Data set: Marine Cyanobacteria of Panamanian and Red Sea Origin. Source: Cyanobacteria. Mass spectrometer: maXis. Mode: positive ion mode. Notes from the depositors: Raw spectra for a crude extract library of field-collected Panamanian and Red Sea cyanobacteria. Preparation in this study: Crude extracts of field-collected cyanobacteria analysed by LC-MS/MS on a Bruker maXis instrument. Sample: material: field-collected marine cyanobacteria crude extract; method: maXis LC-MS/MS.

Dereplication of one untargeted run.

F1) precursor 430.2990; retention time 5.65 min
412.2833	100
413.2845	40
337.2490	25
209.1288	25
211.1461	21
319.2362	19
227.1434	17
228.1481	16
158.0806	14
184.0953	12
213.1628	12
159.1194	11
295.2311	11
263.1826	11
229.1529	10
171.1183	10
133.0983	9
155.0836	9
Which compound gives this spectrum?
glycocholic acid, CC(CCC(=O)NCC(=O)O)C1CCC2C3C(O)CC4CC(O)CCC4(C)C3CC(O)C12C or a close isomer (C26H43NO6, [M+H-2H2O]+). Likely class: Steroids and steroid derivatives.
Peak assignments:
  158.0806 C7H12NO3+
  171.1183 C13H15+
  184.0953 C9H14NO3+
  211.1461 C16H19+
  213.1628 C16H21+
  227.1434 C16H19O+
  337.2490 C24H33O+ (C2H7NO3 lost)
  412.2833 C26H38NO3+ (H2O lost)
Chance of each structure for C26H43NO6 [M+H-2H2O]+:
  glycocholic acid, CC(CCC(=O)NCC(=O)O)C1CCC2C3C(O)CC4CC(O)CCC4(C)C3CC(O)C12C, p=36%
  CC(CCC(=O)NCC(=O)O)C1CCC2C3(O)CCC4CC(O)CCC4(C)C3CC(O)C12C, p=3%
  none of these, p=61%

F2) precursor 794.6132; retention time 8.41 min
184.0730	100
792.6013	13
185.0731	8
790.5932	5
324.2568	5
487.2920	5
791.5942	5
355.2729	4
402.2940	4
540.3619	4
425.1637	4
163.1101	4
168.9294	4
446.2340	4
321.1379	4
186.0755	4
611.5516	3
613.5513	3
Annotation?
C46H85NO7P+; most likely C46H84NO7P as [M+H]+. No structure assigned. Likely class: Glycerophospholipids.
Peak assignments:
  184.0730 C5H15NO4P+

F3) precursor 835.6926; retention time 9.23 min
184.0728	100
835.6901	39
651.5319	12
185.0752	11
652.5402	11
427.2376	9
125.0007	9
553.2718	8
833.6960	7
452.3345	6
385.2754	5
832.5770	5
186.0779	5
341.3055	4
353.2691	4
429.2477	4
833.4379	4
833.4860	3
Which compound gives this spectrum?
Composition C46H96N2O8P+; not identified further. Likely class: Glycerophospholipids.
Peak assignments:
  125.0007 C2H6O4P+
  184.0728 C5H15NO4P+
  651.5319 C36H76O7P+
  835.6901 C46H96N2O8P+ (precursor)

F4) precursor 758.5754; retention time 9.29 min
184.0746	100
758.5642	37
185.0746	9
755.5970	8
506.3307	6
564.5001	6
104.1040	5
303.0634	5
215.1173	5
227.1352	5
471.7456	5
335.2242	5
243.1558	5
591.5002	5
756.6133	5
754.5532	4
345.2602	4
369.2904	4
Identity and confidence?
[M+H]+ of PC 34:2, C42H80NO8P.
Peak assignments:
  564.5001 C35H66NO4+
  758.5642 C42H81NO8P+ (precursor)

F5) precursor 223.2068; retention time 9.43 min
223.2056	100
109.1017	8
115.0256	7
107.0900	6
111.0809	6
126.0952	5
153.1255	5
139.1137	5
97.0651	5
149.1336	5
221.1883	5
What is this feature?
Composition C15H27O+; not identified further.
Peak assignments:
  97.0651 C6H9O+
  109.1017 C8H13+
  111.0809 C7H11O+
  139.1137 C9H15O+ (C6H12 lost)
  149.1336 C11H17+ (C4H10O lost)
  223.2056 C15H27O+ (precursor)
Chance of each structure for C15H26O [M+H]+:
  Valeranone, CC(C)C1CCC2(C)CCCC(=O)C2(C)C1, p=20%
  nerolidol, C=CC(C)(O)CCC=C(C)CCC=C(C)C, p=6%
  CC(C)C1CCC2(C)C(=O)CCCC2(C)C1, p=4%
  none of these, p=70%

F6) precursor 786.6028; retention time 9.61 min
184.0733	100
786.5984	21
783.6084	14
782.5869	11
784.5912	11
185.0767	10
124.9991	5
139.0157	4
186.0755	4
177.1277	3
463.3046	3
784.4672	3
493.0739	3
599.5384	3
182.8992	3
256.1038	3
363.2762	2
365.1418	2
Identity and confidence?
Composition C44H85NO8P+; not identified further. Likely class: Glycerophospholipids.
Peak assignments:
  124.9991 C2H6O4P+
  139.0157 C3H8O4P+
  184.0733 C5H15NO4P+
  786.5984 C44H85NO8P+ (precursor)

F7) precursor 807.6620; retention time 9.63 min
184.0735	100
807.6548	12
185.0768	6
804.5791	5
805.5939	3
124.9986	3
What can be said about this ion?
Composition C44H92N2O8P+; not identified further. Likely class: Glycerophospholipids.
Peak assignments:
  184.0735 C5H15NO4P+
  807.6548 C44H92N2O8P+ (precursor)

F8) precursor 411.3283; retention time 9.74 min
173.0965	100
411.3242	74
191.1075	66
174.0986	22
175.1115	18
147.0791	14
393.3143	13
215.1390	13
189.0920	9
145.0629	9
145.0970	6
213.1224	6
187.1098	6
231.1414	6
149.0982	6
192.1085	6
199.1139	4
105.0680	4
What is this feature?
C28H43O2+; most likely C28H42O2 as [M+H]+. No structure assigned. Likely class: Steroids and steroid derivatives.
Peak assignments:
  105.0680 C8H9+
  147.0791 C10H11O+
  173.0965 C12H13O+
  175.1115 C12H15O+
  187.1098 C13H15O+
  189.0920 C12H13O2+
  191.1075 C12H15O2+
  199.1139 C14H15O+
  393.3143 C28H41O+ (H2O lost)
  411.3242 C28H43O2+ (precursor)
Chance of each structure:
  C=C(CCC(C)C1CCC2C3=C(CCC21C)C1(C)CCC(O)CC1=CC3=O)C(C)C as [M+H]+ (in silico), p=18%
  Ergosterol peroxide, CC(C)C(C)C=CC(C)C1CCC2C1(C)CCC1C23C=CC2(CC(O)CCC12C)OO3 as [M+H-H2O]+, p=13%
  none of these, p=69%

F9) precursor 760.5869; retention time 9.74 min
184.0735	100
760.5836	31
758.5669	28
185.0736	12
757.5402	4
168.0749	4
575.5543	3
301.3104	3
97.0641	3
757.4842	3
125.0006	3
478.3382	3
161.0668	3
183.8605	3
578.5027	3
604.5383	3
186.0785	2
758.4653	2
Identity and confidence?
C42H83NO8P+; most likely C42H82NO8P as [M+H]+. No structure assigned. Likely class: Glycerophospholipids.
Peak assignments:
  184.0735 C5H15NO4P+
  760.5836 C42H83NO8P+ (precursor)

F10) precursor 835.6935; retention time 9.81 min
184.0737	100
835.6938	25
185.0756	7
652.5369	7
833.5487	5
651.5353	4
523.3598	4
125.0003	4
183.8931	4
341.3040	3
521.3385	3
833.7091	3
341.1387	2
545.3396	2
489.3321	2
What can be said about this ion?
Composition C46H96N2O8P+; not identified further. Likely class: Glycerophospholipids.
Peak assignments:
  651.5353 C36H76O7P+
  835.6938 C46H96N2O8P+ (precursor)

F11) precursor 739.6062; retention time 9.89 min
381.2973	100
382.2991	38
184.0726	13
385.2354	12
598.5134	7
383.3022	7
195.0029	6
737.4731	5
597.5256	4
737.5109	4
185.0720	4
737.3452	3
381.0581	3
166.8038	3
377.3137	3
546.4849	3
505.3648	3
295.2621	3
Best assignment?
Composition C42H84NaO8+; not identified further.
Peak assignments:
  597.5256 C40H69O3+

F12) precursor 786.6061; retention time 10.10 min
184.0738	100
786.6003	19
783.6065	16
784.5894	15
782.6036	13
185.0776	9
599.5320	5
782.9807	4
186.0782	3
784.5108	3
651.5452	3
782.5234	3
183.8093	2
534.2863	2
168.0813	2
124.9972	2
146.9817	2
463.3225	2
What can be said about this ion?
Composition C44H85NO8P+; not identified further. Likely class: Glycerophospholipids.

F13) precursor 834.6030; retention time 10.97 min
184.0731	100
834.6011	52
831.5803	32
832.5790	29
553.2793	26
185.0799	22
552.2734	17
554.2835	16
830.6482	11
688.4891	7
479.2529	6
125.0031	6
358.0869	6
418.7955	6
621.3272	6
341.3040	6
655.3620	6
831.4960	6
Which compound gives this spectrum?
C48H85NO8P+; most likely C48H84NO8P as [M+H]+. No structure assigned. Likely class: Glycerophospholipids.
Peak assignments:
  184.0731 C5H15NO4P+
  185.0799 C9H13O4+
  341.3040 C21H41O3+
  479.2529 C26H40O6P+
  552.2734 C28H43NO8P+
  554.2835 C28H45NO8P+
  688.4891 C37H71NO8P+
  834.6011 C48H85NO8P+ (precursor)

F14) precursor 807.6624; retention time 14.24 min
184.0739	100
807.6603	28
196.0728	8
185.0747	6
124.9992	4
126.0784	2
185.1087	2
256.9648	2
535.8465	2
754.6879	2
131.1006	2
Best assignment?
Composition C44H92N2O8P+; not identified further. Likely class: Glycerophospholipids.
Peak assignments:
  196.0728 C6H15NO4P+
  807.6603 C44H92N2O8P+ (precursor)
